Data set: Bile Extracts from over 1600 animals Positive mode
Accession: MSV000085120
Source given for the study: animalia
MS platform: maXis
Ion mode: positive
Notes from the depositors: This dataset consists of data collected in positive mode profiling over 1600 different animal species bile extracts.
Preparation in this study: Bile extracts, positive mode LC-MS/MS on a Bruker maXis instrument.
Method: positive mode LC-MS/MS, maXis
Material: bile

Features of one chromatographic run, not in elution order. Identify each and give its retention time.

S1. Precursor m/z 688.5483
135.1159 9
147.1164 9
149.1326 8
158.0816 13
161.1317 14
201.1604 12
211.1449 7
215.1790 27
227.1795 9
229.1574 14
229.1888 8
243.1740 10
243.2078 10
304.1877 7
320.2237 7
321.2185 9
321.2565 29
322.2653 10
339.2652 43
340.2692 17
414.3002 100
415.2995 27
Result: Likely formula C42H73NO6 ([M+H]+, ion C42H74NO6+). (p = 0.95). Eluted at 9.03 min.
Candidates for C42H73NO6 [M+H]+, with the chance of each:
CCCCCCCCCCCCCCCC(=O)OC1CCC2(C)C(CCC3C2CC(O)C2(C)C(C(C)CCC(=O)NCC(=O)O)CCC32)C1, p=0.45
other, p=0.55
Peak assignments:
135.1159 C10H15+
147.1164 C11H15+
149.1326 C11H17+
158.0816 C7H12NO3+
161.1317 C12H17+
215.1790 C16H23+
227.1795 C17H23+
229.1574 C16H21O+
243.1740 C17H23O+
304.1877 C18H26NO3+
321.2185 C23H29O+
321.2565 C24H33+
322.2653 C24H34+•
339.2652 C24H35O+
414.3002 C26H40NO3+

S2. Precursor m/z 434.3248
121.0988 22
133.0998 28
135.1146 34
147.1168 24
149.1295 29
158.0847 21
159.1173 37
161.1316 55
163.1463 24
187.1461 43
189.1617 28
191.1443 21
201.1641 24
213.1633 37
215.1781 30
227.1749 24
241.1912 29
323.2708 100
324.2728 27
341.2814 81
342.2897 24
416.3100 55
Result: The ion is C26H44NO4+. (p = 1.00). Eluted at 5.76 min.
Peak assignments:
133.0998 C10H13+
147.1168 C11H15+
159.1173 C12H15+
161.1316 C12H17+
163.1463 C12H19+
187.1461 C14H19+
189.1617 C14H21+
201.1641 C15H21+
213.1633 C16H21+
215.1781 C16H23+
323.2708 C24H35+
341.2814 C24H37O+ loss of C2H7NO3
342.2897 C24H38O+•

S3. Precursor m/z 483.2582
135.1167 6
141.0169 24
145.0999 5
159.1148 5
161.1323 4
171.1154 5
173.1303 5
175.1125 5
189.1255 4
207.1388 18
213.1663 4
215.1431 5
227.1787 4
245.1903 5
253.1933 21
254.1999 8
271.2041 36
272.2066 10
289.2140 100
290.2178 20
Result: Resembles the [M+H-H2O]+ spectrum of a known compound (CC(CC(=O)O)C1CCC2C3C(O)CC4CC(OC5OC(C(=O)O)C(O)C(O)C5O)CCC4(C)C3CCC12C, m/z 537.3058); the precursor differs by -C4H6. 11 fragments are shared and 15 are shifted. Ion formula C25H39O9+. The scaffold is a hypothesis. Eluted at 4.03 min.
Peak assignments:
135.1167 C10H15+
141.0169 C6H5O4+
145.0999 C11H13+
161.1323 C12H17+
189.1255 C13H17O+
215.1431 C15H19O+
227.1787 C17H23+
253.1933 C19H25+
271.2041 C19H27O+
289.2140 C19H29O2+

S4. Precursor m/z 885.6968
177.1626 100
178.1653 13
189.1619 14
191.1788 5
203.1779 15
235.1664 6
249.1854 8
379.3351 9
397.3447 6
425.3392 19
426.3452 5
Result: The ion is C58H93O6+. (p = 0.93). Eluted at 6.86 min.
Peak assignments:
177.1626 C13H21+
189.1619 C14H21+
191.1788 C14H23+
203.1779 C15H23+
249.1854 C16H25O2+
379.3351 C28H43+
397.3447 C28H45O+
425.3392 C29H45O2+

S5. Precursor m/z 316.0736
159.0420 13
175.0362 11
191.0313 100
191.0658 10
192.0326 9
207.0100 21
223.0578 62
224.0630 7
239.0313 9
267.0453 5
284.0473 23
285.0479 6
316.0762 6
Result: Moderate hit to Oxfendazole, COC(=O)Nc1nc2cc(S(=O)c3ccccc3)ccc2[nH]1; C15H13N3O3S as [M+H]+. The formula is firmer than the structure. Eluted at 3.48 min.
Peak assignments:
159.0420 C8H5N3O+•
175.0362 C8H5N3O2+•
191.0313 C8H5N3O3+•
207.0100 C10H7O3S+
284.0473 C14H10N3O2S+ loss of CH4O
316.0762 C15H14N3O3S+ precursor
